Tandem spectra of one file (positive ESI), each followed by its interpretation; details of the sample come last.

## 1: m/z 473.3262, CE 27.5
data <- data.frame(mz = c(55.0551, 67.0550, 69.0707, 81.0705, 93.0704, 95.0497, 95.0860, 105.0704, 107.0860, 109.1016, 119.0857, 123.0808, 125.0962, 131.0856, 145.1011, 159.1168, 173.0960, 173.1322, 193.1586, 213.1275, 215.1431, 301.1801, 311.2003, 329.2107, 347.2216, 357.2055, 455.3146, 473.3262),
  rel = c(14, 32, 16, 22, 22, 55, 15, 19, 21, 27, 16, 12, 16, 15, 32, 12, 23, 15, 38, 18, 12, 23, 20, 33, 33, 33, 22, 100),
  assignment = c("C4H7+", "C5H7+", "C5H9+", "C6H9+", "C7H9+", "C6H7O+", "C7H11+", "C8H9+", "C8H11+", "C8H13+", "C9H11+", "C8H11O+", "C8H13O+", "C10H11+", "C11H13+", "C12H15+", "C12H13O+", "C13H17+", "C13H21O+", "C15H17O+", "C15H19O+", "C19H25O3+", "C21H27O2+", "C21H29O3+", "C21H31O4+", "C22H29O4+", "C29H43O4+ (H2O lost)", "C29H45O5+ precursor"))
Result: The ion is C29H45O5+. Likely class: Steroids and steroid derivatives.

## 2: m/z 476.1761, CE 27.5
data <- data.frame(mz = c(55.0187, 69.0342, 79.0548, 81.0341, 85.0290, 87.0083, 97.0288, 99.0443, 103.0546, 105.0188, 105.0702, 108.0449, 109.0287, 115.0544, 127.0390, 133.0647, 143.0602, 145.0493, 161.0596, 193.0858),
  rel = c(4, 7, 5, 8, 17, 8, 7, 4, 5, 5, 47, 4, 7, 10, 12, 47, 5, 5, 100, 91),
  assignment = c("C3H3O+", "C4H5O+", "C6H7+", "C5H5O+", "C4H5O2+", "C3H3O3+", "C5H5O2+", "C5H7O2+", "C8H7+", "C3H5O4+", "C8H9+", NA, "C6H5O2+", "C9H7+", "C6H7O3+", "C9H9O+", NA, "C6H9O4+", "C10H9O2+", "C11H13O3+"))
Result: Ion C20H30NO12+, likely [M+NH4]+ of C20H26O12; structure open.
Ranked candidates for C20H26O12 [M+NH4]+: COc1cc(C=CCO)cc(OC)c1OC1OC(COC(=O)CC(=O)O)C(O)C(O)C1O (in silico), p=0.20; not listed, p=0.80

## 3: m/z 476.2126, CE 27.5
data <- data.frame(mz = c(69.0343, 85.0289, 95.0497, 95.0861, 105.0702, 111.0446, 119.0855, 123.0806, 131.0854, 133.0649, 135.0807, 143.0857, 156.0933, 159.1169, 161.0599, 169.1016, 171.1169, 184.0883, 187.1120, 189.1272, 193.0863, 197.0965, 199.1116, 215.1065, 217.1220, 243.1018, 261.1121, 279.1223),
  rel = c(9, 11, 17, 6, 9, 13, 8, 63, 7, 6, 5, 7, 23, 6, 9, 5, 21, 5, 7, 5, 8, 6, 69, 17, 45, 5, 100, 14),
  assignment = c("C4H5O+", "C4H5O2+", "C6H7O+", "C7H11+", "C8H9+", "C6H7O2+", "C9H11+", "C8H11O+", "C10H11+", "C9H9O+", "C9H11O+", "C11H11+", "C12H12+•", "C12H15+", "C10H9O2+", "C13H13+", "C13H15+", NA, "C13H15O+", "C13H17O+", "C11H13O3+", "C14H13O+", "C14H15O+", "C14H15O2+", "C14H17O2+", "C15H15O3+", "C15H17O4+", "C15H19O5+"))
Result: Ion C21H34NO11+, likely [M+NH4]+ of C21H30O11; structure open.
Ranked candidates for C21H30O11 [M+NH4]+: CC(C=CC1(O)C2(C)CC(OC3OC(CO)C(O)C(O)C3O)CC1(C)C(=O)O2)=CC(=O)O, p=0.15; CC(C=CC1(O)C2(C)CC(OCC3OC(O)C(O)C(O)C3O)CC1(C)C(=O)O2)=CC(=O)O, p=0.10; CC1C(OC2OC(CO)C(O)C(O)C2O)CCC2(C)C(O)c3ccoc3C(O)(C(=O)O)C12, p=0.06; not listed, p=0.69

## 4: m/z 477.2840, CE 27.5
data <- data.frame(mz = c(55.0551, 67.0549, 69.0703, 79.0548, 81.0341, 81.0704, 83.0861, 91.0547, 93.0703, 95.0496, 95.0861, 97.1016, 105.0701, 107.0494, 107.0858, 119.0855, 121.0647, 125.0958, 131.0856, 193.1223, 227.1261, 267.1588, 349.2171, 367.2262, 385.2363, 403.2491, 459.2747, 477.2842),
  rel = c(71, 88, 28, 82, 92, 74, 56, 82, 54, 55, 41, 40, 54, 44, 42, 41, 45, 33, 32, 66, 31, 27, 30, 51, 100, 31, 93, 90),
  assignment = c("C4H7+", "C5H7+", "C5H9+", "C6H7+", "C5H5O+", "C6H9+", "C6H11+", "C7H7+", "C7H9+", "C6H7O+", "C7H11+", "C7H13+", "C8H9+", "C7H7O+", "C8H11+", "C9H11+", "C8H9O+", "C8H13O+", "C10H11+", "C12H17O2+", NA, "C15H23O4+", "C24H29O2+", "C24H31O3+", "C24H33O4+ (C3H8O3 lost)", "C24H35O5+ (C3H6O2 lost)", "C27H39O6+ (H2O lost)", "C27H41O7+ precursor"))
Result: The ion is C27H41O7+.

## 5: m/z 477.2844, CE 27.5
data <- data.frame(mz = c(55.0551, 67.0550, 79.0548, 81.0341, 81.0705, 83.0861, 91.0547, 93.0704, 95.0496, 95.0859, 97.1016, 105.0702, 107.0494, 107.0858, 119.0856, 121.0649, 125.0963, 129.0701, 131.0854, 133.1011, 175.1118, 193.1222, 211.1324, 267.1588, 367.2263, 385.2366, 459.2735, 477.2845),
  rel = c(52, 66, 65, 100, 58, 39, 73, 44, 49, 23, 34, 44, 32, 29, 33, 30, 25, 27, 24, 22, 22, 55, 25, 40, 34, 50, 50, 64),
  assignment = c("C4H7+", "C5H7+", "C6H7+", "C5H5O+", "C6H9+", "C6H11+", "C7H7+", "C7H9+", "C6H7O+", "C7H11+", "C7H13+", "C8H9+", "C7H7O+", "C8H11+", "C9H11+", "C8H9O+", "C8H13O+", "C10H9+", "C10H11+", "C10H13+", "C12H15O+", "C12H17O2+", "C12H19O3+", "C15H23O4+", "C24H31O3+", "C24H33O4+ (C3H8O3 lost)", "C27H39O6+ (H2O lost)", "C27H41O7+ precursor"))
Result: The ion is C27H41O7+.

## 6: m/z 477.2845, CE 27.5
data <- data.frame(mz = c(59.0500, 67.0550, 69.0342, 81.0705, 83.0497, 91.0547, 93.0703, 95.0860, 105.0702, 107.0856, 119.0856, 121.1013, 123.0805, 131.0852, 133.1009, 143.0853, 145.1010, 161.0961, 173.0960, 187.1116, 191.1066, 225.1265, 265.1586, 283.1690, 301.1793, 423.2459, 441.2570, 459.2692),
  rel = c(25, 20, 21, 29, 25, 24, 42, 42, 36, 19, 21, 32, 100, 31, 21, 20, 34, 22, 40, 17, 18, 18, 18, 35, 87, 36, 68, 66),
  assignment = c("C3H7O+", "C5H7+", "C4H5O+", "C6H9+", "C5H7O+", "C7H7+", "C7H9+", "C7H11+", "C8H9+", "C8H11+", "C9H11+", "C9H13+", "C8H11O+", "C10H11+", "C10H13+", "C11H11+", "C11H13+", "C11H13O+", "C12H13O+", "C13H15O+", "C12H15O2+", NA, NA, "C19H23O2+", "C19H25O3+", NA, NA, NA))
Result: The ion is C27H41O7+.

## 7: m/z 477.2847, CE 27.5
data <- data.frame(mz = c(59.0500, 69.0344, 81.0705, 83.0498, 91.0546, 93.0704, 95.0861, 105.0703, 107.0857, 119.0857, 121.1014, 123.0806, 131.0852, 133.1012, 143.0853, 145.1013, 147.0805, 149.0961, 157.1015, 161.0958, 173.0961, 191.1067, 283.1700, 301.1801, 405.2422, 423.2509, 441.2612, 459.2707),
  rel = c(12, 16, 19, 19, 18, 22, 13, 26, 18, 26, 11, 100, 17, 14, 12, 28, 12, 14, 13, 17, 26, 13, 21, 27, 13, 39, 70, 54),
  assignment = c("C3H7O+", "C4H5O+", "C6H9+", "C5H7O+", "C7H7+", "C7H9+", "C7H11+", "C8H9+", "C8H11+", "C9H11+", "C9H13+", "C8H11O+", "C10H11+", "C10H13+", "C11H11+", "C11H13+", "C10H11O+", "C10H13O+", "C12H13+", "C11H13O+", "C12H13O+", "C12H15O2+", "C19H23O2+", "C19H25O3+", "C27H33O3+ (H8O4 lost)", NA, NA, NA))
Result: The ion is C27H41O7+.

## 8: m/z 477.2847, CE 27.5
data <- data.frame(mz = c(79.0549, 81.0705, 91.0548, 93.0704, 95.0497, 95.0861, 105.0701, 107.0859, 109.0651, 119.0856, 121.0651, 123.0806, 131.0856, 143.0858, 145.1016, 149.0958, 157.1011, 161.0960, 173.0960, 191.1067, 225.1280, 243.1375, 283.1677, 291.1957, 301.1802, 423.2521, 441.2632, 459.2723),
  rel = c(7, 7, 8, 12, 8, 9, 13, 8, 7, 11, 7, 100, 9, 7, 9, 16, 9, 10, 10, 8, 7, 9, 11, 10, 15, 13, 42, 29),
  assignment = c("C6H7+", "C6H9+", "C7H7+", "C7H9+", "C6H7O+", "C7H11+", "C8H9+", "C8H11+", "C7H9O+", "C9H11+", "C8H9O+", "C8H11O+", "C10H11+", "C11H11+", "C11H13+", "C10H13O+", "C12H13+", "C11H13O+", "C12H13O+", "C12H15O2+", "C16H17O+", "C16H19O2+", NA, "C18H27O3+", "C19H25O3+", "C27H35O4+ (3 H2O lost)", "C27H37O5+ (2 H2O lost)", NA))
Result: The ion is C27H41O7+.

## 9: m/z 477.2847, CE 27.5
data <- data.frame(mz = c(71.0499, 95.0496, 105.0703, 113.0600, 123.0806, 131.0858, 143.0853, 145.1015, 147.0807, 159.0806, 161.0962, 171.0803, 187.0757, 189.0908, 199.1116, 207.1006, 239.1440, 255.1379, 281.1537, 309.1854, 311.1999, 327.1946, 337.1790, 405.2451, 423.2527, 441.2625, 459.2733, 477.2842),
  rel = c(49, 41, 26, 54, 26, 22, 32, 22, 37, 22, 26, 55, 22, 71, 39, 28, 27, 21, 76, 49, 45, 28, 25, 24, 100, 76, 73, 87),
  assignment = c("C4H7O+", "C6H7O+", "C8H9+", "C6H9O2+", "C8H11O+", "C10H11+", "C11H11+", "C11H13+", "C10H11O+", "C11H11O+", "C11H13O+", "C12H11O+", "C12H11O2+", "C12H13O2+", "C14H15O+", NA, "C17H19O+", "C17H19O2+", NA, NA, "C21H27O2+", "C21H27O3+", NA, NA, "C27H35O4+ (3 H2O lost)", "C27H37O5+ (2 H2O lost)", "C27H39O6+ (H2O lost)", "C27H41O7+ precursor"))
Result: The ion is C27H41O7+.

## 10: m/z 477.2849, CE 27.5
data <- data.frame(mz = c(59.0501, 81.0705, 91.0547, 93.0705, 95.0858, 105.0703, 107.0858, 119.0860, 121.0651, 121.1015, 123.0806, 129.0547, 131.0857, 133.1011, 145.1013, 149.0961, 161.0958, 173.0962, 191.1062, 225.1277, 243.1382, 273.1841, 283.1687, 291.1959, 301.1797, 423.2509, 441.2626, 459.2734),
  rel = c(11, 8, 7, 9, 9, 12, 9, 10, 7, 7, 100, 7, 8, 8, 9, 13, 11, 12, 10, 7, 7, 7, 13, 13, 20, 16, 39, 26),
  assignment = c("C3H7O+", "C6H9+", "C7H7+", "C7H9+", "C7H11+", "C8H9+", "C8H11+", "C9H11+", "C8H9O+", "C9H13+", "C8H11O+", "C6H9O3+", "C10H11+", "C10H13+", "C11H13+", "C10H13O+", "C11H13O+", "C12H13O+", "C12H15O2+", "C16H17O+", "C16H19O2+", "C18H25O2+", "C19H23O2+", "C18H27O3+", "C19H25O3+", NA, "C27H37O5+ (2 H2O lost)", "C27H39O6+ (H2O lost)"))
Result: The ion is C27H41O7+.

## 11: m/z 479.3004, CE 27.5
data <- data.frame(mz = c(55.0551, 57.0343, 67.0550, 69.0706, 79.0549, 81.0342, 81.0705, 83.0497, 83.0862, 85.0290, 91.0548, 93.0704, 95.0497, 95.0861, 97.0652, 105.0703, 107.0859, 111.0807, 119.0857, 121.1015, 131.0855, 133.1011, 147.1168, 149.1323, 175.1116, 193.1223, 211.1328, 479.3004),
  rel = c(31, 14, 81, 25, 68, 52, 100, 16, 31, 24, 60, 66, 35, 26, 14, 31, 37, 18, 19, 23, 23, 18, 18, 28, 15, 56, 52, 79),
  assignment = c("C4H7+", "C3H5O+", "C5H7+", "C5H9+", "C6H7+", "C5H5O+", "C6H9+", "C5H7O+", "C6H11+", "C4H5O2+", "C7H7+", "C7H9+", "C6H7O+", "C7H11+", "C6H9O+", "C8H9+", "C8H11+", "C7H11O+", "C9H11+", "C9H13+", "C10H11+", "C10H13+", "C11H15+", "C11H17+", "C12H15O+", "C12H17O2+", "C12H19O3+", "C27H43O7+ precursor"))
Result: The ion is C27H43O7+.

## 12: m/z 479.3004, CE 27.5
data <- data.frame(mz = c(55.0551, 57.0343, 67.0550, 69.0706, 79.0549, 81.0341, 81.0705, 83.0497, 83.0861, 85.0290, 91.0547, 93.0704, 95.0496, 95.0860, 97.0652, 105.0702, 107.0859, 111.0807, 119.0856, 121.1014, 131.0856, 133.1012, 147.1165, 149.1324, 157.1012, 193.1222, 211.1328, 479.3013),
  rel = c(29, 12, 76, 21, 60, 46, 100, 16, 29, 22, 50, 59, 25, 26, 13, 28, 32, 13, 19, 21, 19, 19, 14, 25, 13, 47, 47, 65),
  assignment = c("C4H7+", "C3H5O+", "C5H7+", "C5H9+", "C6H7+", "C5H5O+", "C6H9+", "C5H7O+", "C6H11+", "C4H5O2+", "C7H7+", "C7H9+", "C6H7O+", "C7H11+", "C6H9O+", "C8H9+", "C8H11+", "C7H11O+", "C9H11+", "C9H13+", "C10H11+", "C10H13+", "C11H15+", "C11H17+", "C12H13+", "C12H17O2+", "C12H19O3+", "C27H43O7+ precursor"))
Result: The ion is C27H43O7+.

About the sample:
Study organism: Stachyurus yunnanensis
MS platform: Q Exactive
Title: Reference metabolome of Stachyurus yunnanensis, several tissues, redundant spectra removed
